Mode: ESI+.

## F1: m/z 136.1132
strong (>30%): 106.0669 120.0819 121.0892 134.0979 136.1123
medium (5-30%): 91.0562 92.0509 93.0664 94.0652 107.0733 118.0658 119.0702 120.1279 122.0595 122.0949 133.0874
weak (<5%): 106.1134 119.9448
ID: Composition C9H14N+; not identified further. Likely class: Pyridines and derivatives. (p = 1.00). Elutes at 576 s.

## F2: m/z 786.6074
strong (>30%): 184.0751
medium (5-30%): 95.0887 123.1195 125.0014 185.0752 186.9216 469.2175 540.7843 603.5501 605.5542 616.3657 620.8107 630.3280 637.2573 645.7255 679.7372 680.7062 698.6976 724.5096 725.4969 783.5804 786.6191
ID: Composition C44H85NO8P+; not identified further. Likely class: Glycerophospholipids. (p = 1.00). Elutes at 803 s.

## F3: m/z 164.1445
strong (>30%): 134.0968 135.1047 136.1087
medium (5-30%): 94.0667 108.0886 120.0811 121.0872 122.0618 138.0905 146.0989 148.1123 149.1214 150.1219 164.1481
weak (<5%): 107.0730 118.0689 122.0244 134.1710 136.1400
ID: C11H18N+; most likely C11H17N as [M+H]+. No structure assigned. (p = 0.96). Elutes at 622 s.

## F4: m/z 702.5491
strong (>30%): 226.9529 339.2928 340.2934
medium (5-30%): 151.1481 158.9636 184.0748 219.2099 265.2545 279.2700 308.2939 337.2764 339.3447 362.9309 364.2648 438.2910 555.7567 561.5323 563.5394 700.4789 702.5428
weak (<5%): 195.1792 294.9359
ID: Composition C39H77NO7P+; not identified further. Likely class: Glycerophospholipids. (p = 0.92). Elutes at 579 s.

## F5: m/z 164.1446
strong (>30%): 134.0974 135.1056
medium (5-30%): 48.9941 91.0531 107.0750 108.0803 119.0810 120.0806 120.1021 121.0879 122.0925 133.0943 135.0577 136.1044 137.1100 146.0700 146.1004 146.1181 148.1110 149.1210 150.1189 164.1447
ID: C11H18N+; most likely C11H17N as [M+H]+. No structure assigned. Likely class: Pyridines and derivatives. (p = 0.96). Elutes at 658 s.

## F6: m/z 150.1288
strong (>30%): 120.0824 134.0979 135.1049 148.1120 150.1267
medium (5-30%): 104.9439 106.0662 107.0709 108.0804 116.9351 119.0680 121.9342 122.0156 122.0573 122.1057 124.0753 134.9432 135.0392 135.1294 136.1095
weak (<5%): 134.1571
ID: Composition C10H16N+; not identified further. Likely class: Pyridines and derivatives. (p = 1.00). Elutes at 201 s.

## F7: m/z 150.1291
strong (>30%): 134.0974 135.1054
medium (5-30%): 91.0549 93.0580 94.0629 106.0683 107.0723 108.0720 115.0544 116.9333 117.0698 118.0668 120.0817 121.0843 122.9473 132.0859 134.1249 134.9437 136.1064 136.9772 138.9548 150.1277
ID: Composition C10H16N+; not identified further. (p = 0.90). Elutes at 241 s.

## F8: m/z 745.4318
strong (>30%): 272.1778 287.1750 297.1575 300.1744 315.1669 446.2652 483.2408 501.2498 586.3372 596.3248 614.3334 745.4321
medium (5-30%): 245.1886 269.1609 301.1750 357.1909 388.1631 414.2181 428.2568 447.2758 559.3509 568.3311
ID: C36H57N8O9+; most likely C36H56N8O9 as [M+H]+. No structure assigned. Likely class: Polypeptides. (p = 0.92). Elutes at 240 s.

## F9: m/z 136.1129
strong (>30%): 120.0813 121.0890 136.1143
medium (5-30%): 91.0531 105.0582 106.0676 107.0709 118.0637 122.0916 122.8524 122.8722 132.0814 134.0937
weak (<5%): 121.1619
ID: Composition C9H14N+; not identified further. Likely class: Pyridines and derivatives. (p = 1.00). Elutes at 544 s.

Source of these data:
Sample origin: Homo sapiens
Instrument: maXis
Preparation in this study: Sputum extracted sequentially with ethyl acetate then methanol, dried and redissolved in methanol. Bruker maXis qTOF, water/acetonitrile gradient with 0.1% formic acid, 840 s run, positive ion data-dependent MS/MS.
Method: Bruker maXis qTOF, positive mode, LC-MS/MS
Material: sputum
Extract: ethyl acetate then methanol
Clinical group: cystic fibrosis
Project: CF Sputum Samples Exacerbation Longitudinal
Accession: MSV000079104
